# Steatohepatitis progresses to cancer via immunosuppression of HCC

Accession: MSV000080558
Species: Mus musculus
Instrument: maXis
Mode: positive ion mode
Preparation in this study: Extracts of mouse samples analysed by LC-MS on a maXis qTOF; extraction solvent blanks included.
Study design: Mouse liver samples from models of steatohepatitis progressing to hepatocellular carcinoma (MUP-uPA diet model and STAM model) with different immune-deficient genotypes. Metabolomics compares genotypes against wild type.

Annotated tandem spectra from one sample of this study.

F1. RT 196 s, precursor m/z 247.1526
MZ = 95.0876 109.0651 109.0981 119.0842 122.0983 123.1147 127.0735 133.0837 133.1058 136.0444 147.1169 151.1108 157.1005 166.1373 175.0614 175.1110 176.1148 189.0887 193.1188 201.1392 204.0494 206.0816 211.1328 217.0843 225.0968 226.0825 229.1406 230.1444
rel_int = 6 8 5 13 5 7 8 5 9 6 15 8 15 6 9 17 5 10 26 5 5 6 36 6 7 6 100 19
label = - [C7H9O+] - [C9H11+] - - [C7H11O2+] - - - [C11H15+] [C10H15O+ loss of C2H8O4] [C12H13+ loss of H10O5] - [C7H11O5+ loss of C5H12] [C12H15O+ loss of H8O4] - - - - - - [C12H19O3+ loss of 2 H2O] - - - [C12H21O4+ loss of H2O] -
Interpretation: Ion C12H23O5+, likely [M+H]+ of C12H22O5; structure open. Estimated probability 0.93.
Structure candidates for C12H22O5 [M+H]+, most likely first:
3-hydroxydodecanedioic acid, O=C(O)CCCCCCCCC(O)CC(=O)O 0.30
6-hydroxydodecanedioic acid, O=C(O)CCCCCC(O)CCCCC(=O)O 0.05
5-hydroxydodecanedioic acid, O=C(O)CCCCCCC(O)CCCC(=O)O 0.05
4-hydroxydodecanedioic acid, O=C(O)CCCCCCCC(O)CCC(=O)O (in silico) 0.05
not listed 0.55

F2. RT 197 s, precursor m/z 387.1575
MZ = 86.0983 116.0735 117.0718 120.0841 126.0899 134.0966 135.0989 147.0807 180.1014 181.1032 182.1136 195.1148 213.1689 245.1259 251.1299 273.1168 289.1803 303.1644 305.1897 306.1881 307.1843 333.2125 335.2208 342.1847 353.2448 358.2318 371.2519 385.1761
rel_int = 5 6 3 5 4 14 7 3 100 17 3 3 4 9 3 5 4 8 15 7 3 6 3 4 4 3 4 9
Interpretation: Not annotated.

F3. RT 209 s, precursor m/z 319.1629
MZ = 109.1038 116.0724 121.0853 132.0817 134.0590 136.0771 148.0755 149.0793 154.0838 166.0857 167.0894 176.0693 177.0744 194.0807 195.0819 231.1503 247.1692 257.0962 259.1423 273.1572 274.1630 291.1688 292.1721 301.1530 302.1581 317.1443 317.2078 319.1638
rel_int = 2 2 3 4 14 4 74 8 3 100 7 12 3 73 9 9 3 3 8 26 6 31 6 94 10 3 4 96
label = - - - - [C8H8NO+] - [C9H10NO+] - - [C9H12NO2+] - [C10H10NO2+] - [C10H12NO3+] - [C14H19N2O+ loss of C3H4O3] - - [C15H19N2O2+ loss of C2H4O2] [C16H21N2O2+ loss of CH2O2] - [C16H23N2O3+ loss of CO] - [C17H21N2O3+ loss of H2O] - - - [C17H23N2O4+ (precursor)]
Interpretation: Ion C17H23N2O4+, likely [M+H]+ of C17H22N2O4; structure open. Estimated probability 0.95.

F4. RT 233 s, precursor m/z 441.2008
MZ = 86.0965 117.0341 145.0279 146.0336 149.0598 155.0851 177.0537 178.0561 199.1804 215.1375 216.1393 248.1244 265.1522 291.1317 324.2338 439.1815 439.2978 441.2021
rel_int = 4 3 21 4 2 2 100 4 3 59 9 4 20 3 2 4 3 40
label = [C5H12N+] - [C9H5O2+] - - - [C10H9O3+] - - [C10H19N2O3+] - - [C14H21N2O3+] - - - - [C24H29N2O6+ (precursor)]
Interpretation: Diferuloyl putrescine, COc1cc(C=CC(=O)NCCCCNC(=O)C=Cc2ccc(O)c(OC)c2)ccc1O or a close isomer (C24H28N2O6, [M+H]+). Likely class: Cinnamic acids and derivatives. Estimated probability 0.91.
Structure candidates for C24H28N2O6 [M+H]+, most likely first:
Diferuloyl putrescine, COc1cc(C=CC(=O)NCCCCNC(=O)C=Cc2ccc(O)c(OC)c2)ccc1O 0.46
COc1cc(C=CC(=O)N(CCCCN)C(=O)C=Cc2ccc(O)c(OC)c2)ccc1O 0.04
not listed 0.50

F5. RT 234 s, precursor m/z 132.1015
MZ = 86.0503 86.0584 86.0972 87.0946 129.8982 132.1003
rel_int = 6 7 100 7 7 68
label = - [C4H8NO+ loss of C2H6O] [C5H12N+ loss of CH2O2] - - [C6H14NO2+ (precursor)]
Interpretation: Ion C6H14NO2+, likely [M+H]+ of C6H13NO2; structure open. Estimated probability 0.98.
Structure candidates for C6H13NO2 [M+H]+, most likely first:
Leucine, CC(C)CC(N)C(=O)O 0.24
Isoleucine, CCC(C)C(N)C(=O)O 0.06
not listed 0.70

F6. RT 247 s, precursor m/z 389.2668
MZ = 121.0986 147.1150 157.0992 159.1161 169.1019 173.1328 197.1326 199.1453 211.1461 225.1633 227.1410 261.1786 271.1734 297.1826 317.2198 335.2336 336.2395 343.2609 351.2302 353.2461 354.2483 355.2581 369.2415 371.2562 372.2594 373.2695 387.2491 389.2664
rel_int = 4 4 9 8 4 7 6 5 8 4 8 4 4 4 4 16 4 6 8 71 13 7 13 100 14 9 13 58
label = - [C11H15+] [C12H13+] [C12H15+] [C13H13+] [C13H17+] [C15H17+] - [C16H19+] [C17H21+] [C16H19O+] - - - - [C24H31O+ loss of 3 H2O] - [C23H35O2+ loss of CH2O2] - [C24H33O2+ loss of 2 H2O] - - - [C24H35O3+ loss of H2O] - - - [C24H37O4+ (precursor)]
Interpretation: The ion is C24H37O4+. Estimated probability 1.00.

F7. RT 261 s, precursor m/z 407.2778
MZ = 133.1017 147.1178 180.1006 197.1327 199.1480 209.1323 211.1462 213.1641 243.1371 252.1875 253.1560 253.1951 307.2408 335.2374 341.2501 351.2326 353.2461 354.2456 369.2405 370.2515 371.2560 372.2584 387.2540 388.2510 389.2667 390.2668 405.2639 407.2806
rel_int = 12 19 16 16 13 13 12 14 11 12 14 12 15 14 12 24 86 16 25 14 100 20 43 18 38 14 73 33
label = [C10H13+] [C11H15+] - [C15H17+] [C15H19+] [C16H17+] [C16H19+] [C16H21+] - - - - [C23H31+] [C24H31O+ loss of H8O4] [C23H33O2+ loss of CH6O3] - [C24H33O2+ loss of 3 H2O] - - - [C24H35O3+ loss of 2 H2O] - - - [C24H37O4+ loss of H2O] - - [C24H39O5+ (precursor)]
Interpretation: The ion is C24H39O5+. Estimated probability 1.00.

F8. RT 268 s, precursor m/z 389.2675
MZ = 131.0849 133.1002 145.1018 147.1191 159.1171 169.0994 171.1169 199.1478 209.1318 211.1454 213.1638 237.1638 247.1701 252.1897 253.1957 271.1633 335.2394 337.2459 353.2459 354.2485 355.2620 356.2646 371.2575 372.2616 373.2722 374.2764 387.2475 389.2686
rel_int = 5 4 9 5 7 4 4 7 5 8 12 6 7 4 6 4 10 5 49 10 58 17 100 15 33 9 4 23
label = [C10H11+] [C10H13+] [C11H13+] - [C12H15+] - - [C15H19+] [C16H17+] [C16H19+] [C16H21+] - [C16H23O2+] - [C19H25+] - [C24H31O+ loss of 3 H2O] - [C24H33O2+ loss of 2 H2O] - - - [C24H35O3+ loss of H2O] - - - - [C24H37O4+ (precursor)]
Interpretation: The ion is C24H37O4+. Possibly formed in the source. Estimated probability 1.00.

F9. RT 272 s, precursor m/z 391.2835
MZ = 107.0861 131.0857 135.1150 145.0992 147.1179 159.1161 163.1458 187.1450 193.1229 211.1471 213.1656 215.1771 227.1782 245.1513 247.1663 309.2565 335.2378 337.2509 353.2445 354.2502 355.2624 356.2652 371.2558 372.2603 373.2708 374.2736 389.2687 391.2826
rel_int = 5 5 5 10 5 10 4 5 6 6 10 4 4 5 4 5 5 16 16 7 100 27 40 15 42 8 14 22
label = [C8H11+] [C10H11+] [C10H15+] [C11H13+] [C11H15+] [C12H15+] - - [C12H17O2+] [C16H19+] - [C16H23+] [C17H23+] [C16H21O2+] [C16H23O2+] [C23H33+ loss of CH6O4] - [C24H33O+ loss of 3 H2O] - - [C24H35O2+ loss of 2 H2O] - - - [C24H37O3+ loss of H2O] - - [C24H39O4+ (precursor)]
Interpretation: The ion is C24H39O4+. Estimated probability 1.00.

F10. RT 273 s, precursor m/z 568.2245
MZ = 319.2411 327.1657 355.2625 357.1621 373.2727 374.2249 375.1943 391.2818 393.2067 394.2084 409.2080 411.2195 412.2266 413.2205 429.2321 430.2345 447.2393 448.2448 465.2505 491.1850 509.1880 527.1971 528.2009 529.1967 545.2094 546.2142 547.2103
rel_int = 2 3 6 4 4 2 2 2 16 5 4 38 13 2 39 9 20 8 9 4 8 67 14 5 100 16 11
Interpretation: Unassigned.

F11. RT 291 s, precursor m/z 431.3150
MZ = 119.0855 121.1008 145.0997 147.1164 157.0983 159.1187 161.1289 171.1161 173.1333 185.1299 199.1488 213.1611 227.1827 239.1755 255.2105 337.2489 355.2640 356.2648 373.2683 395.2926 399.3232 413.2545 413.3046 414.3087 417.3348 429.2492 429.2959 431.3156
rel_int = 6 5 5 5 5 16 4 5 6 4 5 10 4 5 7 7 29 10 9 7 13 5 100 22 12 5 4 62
label = [C9H11+] [C9H13+] [C11H13+] [C11H15+] - - - [C13H15+] [C13H17+] - [C15H19+] [C16H21+] - - [C19H27+] [C24H33O+ loss of C3H10O3] [C24H35O2+ loss of C3H8O2] - - [C27H39O2+ loss of 2 H2O] - - [C27H41O3+ loss of H2O] - - - - [C27H43O4+ (precursor)]
Interpretation: The ion is C27H43O4+. Estimated probability 0.99.

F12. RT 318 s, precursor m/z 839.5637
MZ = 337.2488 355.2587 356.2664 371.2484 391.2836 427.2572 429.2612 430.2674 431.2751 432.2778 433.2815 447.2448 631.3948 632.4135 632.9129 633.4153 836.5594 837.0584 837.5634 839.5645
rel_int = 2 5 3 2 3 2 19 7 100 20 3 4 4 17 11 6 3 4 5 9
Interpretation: The ion is C48H80NaO10+. Likely class: Steroids and steroid derivatives. Estimated probability 1.00.
